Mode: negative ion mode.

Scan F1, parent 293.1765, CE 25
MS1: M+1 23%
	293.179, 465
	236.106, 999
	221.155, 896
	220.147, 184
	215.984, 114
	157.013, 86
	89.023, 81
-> Likely formula C17H26O4 ([M-H]-, ion C17H25O4-). RT = 16.8 min.
Peak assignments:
- 220.147 = C14H20O2-•
- 221.155 = C14H21O2-
- 236.106 = C13H16O4-•
- 293.179 = precursor
Candidates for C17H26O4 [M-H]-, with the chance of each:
- CC(C)(C)C1=CC(O)(CCC(=O)O)C=C(C(C)(C)C)C1=O, p=18%
- CCOC(=O)C1=CC(O)(C(C)(C)C)C(=O)C(C(C)(C)C)=C1, p=4%
- (3,5-ditert-butyl-4-hydroxyphenyl) 3-hydroxypropanoate, CC(C)(C)c1cc(OC(=O)CCO)cc(C(C)(C)C)c1O, p=4%
- other, p=74%

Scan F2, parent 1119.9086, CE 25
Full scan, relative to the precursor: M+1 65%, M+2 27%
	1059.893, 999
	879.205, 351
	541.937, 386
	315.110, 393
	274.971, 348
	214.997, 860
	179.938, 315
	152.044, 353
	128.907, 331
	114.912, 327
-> No annotation. RT = 16.8 min

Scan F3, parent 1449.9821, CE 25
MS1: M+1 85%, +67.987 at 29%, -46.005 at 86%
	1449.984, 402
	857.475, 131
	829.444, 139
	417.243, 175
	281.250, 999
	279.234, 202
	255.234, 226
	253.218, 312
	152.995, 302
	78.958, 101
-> No confident match or formula. RT = 16.9 min

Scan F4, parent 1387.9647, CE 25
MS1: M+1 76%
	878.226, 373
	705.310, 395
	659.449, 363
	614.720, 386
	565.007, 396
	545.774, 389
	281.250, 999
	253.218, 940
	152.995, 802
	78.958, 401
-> No annotation. RT = 16.9 min

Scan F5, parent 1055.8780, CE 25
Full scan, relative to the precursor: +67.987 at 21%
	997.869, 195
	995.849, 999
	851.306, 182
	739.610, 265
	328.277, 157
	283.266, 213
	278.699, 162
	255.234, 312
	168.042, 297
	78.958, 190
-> Not annotated. RT = 16.9 min

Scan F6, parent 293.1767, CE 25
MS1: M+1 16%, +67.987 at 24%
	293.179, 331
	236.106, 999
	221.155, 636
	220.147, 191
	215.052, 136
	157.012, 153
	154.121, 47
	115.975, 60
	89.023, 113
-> Likely formula C17H26O4 ([M-H]-, ion C17H25O4-). RT = 16.9 min.
Peak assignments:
- 220.147 = C14H20O2-•
- 221.155 = C14H21O2-
- 236.106 = C13H16O4-•
- 293.179 = precursor

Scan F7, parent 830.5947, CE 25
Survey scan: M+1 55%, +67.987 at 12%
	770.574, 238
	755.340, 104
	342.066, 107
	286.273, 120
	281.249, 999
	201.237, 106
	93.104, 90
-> Fragments are those of a phosphatidylcholine. Mass fits PC 18:1_18:1, C44H84NO8P, as [M+HCOO]-. RT = 17.0 min.
Peak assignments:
- 281.249 = C18H33O2-
- 770.574 = C43H81NO8P-

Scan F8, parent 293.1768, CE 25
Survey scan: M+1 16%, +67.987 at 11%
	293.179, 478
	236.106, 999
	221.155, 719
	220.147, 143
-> Likely formula C17H26O4 ([M-H]-, ion C17H25O4-). RT = 17.0 min.
Peak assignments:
- 220.147 = C14H20O2-•
- 221.155 = C14H21O2-
- 236.106 = C13H16O4-•
- 293.179 = precursor
Candidates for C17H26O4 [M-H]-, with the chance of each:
- CC(C)(C)C1=CC(O)(CCC(=O)O)C=C(C(C)(C)C)C1=O, p=19%
- CCOC(=O)C1=CC(O)(C(C)(C)C)C(=O)C(C(C)(C)C)=C1, p=4%
- (3,5-ditert-butyl-4-hydroxyphenyl) 3-hydroxypropanoate, CC(C)(C)c1cc(OC(=O)CCO)cc(C(C)(C)C)c1O, p=4%
- other, p=73%

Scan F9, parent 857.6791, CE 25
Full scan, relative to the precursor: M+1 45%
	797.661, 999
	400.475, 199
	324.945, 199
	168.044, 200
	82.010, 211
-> [M+HCOO]- of SM 42:2;O2, C47H93N2O6P (rule-based lipid annotation). RT = 17.0 min.
Peak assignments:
- 168.044 = C4H11NO4P-

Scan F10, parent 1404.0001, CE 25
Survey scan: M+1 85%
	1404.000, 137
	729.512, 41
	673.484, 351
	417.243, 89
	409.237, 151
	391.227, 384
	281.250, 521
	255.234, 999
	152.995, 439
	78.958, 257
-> No annotation. RT = 17.1 min

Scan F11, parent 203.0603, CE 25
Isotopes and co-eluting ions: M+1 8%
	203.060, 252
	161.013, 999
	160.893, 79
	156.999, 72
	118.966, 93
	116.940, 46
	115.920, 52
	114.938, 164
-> Unassigned. RT = 17.1 min

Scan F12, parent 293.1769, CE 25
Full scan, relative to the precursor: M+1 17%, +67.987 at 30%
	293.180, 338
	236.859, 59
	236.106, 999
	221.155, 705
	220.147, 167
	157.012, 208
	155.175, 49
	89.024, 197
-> Likely formula C17H26O4 ([M-H]-, ion C17H25O4-). RT = 17.2 min.
Peak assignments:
- 220.147 = C14H20O2-•
- 221.155 = C14H21O2-
- 236.106 = C13H16O4-•
- 293.180 = precursor

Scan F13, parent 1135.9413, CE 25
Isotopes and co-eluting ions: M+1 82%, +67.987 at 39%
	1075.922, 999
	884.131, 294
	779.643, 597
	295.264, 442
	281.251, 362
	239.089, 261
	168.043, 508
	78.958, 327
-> Not annotated. RT = 17.2 min

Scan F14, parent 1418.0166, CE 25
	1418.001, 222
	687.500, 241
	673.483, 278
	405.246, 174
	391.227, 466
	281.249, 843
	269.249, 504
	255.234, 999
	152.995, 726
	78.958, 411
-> No annotation. RT = 17.2 min

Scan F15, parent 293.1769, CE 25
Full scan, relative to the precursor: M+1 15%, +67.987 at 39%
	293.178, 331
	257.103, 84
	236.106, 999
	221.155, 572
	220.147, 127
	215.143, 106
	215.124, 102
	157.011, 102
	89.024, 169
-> Likely formula C17H26O4 ([M-H]-, ion C17H25O4-). RT = 17.3 min.
Peak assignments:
- 220.147 = C14H20O2-•
- 221.155 = C14H21O2-
- 236.106 = C13H16O4-•
- 293.178 = precursor

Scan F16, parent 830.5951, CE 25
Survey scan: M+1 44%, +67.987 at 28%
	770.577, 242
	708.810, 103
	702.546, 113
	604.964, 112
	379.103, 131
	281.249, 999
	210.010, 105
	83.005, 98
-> Fragments are those of a phosphatidylcholine. Mass fits PC 18:1_18:1, C44H84NO8P, as [M+HCOO]-. RT = 17.4 min.
Peak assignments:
- 281.249 = C18H33O2-
- 702.546 = C39H77NO7P-

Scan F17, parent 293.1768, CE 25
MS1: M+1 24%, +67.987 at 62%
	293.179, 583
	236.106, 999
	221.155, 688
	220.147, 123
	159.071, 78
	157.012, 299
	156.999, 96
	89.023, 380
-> Unknown. RT = 17.4 min

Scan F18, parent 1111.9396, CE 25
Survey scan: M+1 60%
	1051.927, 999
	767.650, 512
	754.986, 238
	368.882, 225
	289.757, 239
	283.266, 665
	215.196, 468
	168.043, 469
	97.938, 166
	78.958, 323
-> Unassigned. RT = 17.5 min

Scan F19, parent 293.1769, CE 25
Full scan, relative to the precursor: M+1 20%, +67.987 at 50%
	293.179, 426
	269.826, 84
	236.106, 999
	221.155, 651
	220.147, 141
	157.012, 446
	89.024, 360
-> Likely formula C17H26O4 ([M-H]-, ion C17H25O4-). RT = 17.5 min.
Peak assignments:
- 220.147 = C14H20O2-•
- 221.155 = C14H21O2-
- 236.106 = C13H16O4-•
- 293.179 = precursor

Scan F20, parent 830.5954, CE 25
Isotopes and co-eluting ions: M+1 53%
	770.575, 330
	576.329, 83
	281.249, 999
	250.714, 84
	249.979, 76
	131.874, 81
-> phosphatidylcholine; PC 18:1_18:1; C44H84NO8P; [M+HCOO]-. RT = 17.5 min.
Peak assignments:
- 281.249 = C18H33O2-
- 770.575 = C43H81NO8P-

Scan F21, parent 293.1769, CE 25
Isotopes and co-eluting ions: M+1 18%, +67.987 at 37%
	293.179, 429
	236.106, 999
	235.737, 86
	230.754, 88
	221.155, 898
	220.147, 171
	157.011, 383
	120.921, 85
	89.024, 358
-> Likely formula C17H26O4 ([M-H]-, ion C17H25O4-). RT = 17.6 min.
Peak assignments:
- 89.024 = C3H5O3-
- 220.147 = C14H20O2-•
- 221.155 = C14H21O2-
- 236.106 = C13H16O4-•
- 293.179 = precursor

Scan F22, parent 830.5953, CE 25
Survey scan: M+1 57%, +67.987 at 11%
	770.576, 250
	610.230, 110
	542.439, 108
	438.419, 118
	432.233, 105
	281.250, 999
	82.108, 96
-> Fragments are those of a phosphatidylcholine. Mass fits PC 18:1_18:1, C44H84NO8P, as [M+HCOO]-. Chain lengths come from the fragments; sn-positions and double-bond positions are open. RT = 17.6 min.
Peak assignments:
- 281.250 = C18H33O2-
- 432.233 = C24H35NO4P-

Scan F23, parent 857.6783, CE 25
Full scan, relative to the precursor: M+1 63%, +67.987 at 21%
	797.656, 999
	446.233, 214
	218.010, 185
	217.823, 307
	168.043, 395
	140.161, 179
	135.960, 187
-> Fragments are those of a sphingomyelin. Mass fits SM 42:2;O2, C47H93N2O6P, as [M+HCOO]-. RT = 17.7 min.
Peak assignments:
- 168.043 = C4H11NO4P-
- 446.233 = C21H37NO7P-
- 797.656 = C46H90N2O6P-

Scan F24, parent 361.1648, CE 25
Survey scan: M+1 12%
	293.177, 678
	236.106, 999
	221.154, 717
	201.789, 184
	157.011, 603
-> Likely formula C17H26O4 ([M-H+HCOONa]-, ion C18H26NaO6-). This ion alone may not settle the call. RT = 17.7 min.
Peak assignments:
- 221.154 = C14H21O2-
- 236.106 = C13H16O4-•
- 293.177 = C17H25O4-

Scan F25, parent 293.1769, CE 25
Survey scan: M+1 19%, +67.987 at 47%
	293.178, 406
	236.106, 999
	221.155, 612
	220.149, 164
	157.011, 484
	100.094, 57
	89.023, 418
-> Likely formula C17H26O4 ([M-H]-, ion C17H25O4-). RT = 17.8 min.
Peak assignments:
- 220.149 = C14H20O2-•
- 221.155 = C14H21O2-
- 236.106 = C13H16O4-•
- 293.178 = precursor

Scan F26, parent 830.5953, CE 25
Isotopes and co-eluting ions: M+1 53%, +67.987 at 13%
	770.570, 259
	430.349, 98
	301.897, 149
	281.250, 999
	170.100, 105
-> phosphatidylcholine; PC 18:1_18:1; C44H84NO8P; [M+HCOO]-. RT = 17.8 min.
Peak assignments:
- 281.250 = C18H33O2-
- 430.349 = C31H44N-

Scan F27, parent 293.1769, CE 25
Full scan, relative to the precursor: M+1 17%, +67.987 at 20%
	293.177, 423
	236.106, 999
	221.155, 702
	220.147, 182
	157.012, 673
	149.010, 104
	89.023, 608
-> Likely formula C17H26O4 ([M-H]-, ion C17H25O4-). RT = 17.9 min.
Peak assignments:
- 220.147 = C14H20O2-•
- 221.155 = C14H21O2-
- 236.106 = C13H16O4-•
- 293.177 = precursor

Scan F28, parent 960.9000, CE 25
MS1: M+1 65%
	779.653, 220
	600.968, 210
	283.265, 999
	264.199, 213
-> The ion is C61H118NO6-. Likely class: Fatty Acyls. RT = 18.0 min.
Peak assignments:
- 283.265 = C18H35O2-

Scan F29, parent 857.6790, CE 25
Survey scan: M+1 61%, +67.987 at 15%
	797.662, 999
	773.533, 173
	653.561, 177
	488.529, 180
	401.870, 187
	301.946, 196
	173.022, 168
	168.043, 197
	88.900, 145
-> sphingomyelin; SM 42:2;O2; C47H93N2O6P; [M+HCOO]-. RT = 18.1 min.
Peak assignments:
- 168.043 = C4H11NO4P-
- 173.022 = C3H10O6P-
- 653.561 = C35H78N2O6P-

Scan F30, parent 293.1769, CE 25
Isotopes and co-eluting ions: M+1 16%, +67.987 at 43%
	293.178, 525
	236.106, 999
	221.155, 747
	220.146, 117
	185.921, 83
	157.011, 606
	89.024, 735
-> Likely formula C17H26O4 ([M-H]-, ion C17H25O4-). RT = 18.1 min.
Peak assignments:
- 221.155 = C14H21O2-
- 236.106 = C13H16O4-•
- 293.178 = precursor

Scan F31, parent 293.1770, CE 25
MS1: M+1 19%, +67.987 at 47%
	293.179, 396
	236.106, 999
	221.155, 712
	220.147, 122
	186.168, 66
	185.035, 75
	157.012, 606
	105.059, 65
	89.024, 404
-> Likely formula C17H26O4 ([M-H]-, ion C17H25O4-). RT = 18.2 min.
Peak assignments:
- 220.147 = C14H20O2-•
- 221.155 = C14H21O2-
- 236.106 = C13H16O4-•
- 293.179 = precursor

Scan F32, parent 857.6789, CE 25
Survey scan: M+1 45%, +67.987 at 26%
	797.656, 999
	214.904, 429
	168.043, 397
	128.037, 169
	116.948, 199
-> [M+HCOO]- of SM 42:2;O2, C47H93N2O6P (rule-based lipid annotation). RT = 18.2 min.
Peak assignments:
- 128.037 = C5H6NO3-
- 168.043 = C4H11NO4P-
- 797.656 = C46H90N2O6P-

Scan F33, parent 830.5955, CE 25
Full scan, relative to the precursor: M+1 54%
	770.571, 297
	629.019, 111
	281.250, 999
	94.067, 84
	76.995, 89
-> Head-group and chain ions give phosphatidylcholine: PC 18:1_18:1, C44H84NO8P, [M+HCOO]-. RT = 18.4 min.
Peak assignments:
- 94.067 = C6H8N-
- 281.250 = C18H33O2-
- 770.571 = C43H81NO8P-

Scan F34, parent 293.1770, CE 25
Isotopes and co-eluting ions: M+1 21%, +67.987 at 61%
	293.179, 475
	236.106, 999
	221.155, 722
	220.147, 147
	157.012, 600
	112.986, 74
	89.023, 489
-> Likely formula C17H26O4 ([M-H]-, ion C17H25O4-). RT = 18.5 min.
Peak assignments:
- 220.147 = C14H20O2-•
- 221.155 = C14H21O2-
- 236.106 = C13H16O4-•
- 293.179 = precursor

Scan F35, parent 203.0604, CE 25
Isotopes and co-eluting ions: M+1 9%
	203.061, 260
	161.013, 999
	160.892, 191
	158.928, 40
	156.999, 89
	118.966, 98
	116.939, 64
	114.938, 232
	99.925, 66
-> Not annotated. RT = 18.5 min

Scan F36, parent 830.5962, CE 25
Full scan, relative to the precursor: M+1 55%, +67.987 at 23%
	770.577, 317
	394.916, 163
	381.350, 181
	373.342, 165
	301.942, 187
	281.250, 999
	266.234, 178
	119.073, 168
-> Head-group and chain ions give phosphatidylcholine: PC 18:1_18:1, C44H84NO8P, [M+HCOO]-. Chain lengths come from the fragments; sn-positions and double-bond positions are open. RT = 18.5 min.
Peak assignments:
- 281.250 = C18H33O2-

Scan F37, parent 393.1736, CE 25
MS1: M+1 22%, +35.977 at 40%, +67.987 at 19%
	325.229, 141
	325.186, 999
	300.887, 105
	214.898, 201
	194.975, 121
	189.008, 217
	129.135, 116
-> Unassigned. RT = 18.6 min

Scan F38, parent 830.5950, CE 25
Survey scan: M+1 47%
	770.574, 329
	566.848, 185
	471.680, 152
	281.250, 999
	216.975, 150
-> Level 3: PC 18:1_18:1 | C44H84NO8P | [M+HCOO]-. RT = 18.6 min.
Peak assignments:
- 281.250 = C18H33O2-
- 770.574 = C43H81NO8P-

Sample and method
Organism: Homo sapiens
Acquired on: ABI Sciex 6600 TripleTOF
Material: Cultured cells
Strain: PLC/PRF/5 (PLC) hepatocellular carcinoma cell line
Genotype: wild type
This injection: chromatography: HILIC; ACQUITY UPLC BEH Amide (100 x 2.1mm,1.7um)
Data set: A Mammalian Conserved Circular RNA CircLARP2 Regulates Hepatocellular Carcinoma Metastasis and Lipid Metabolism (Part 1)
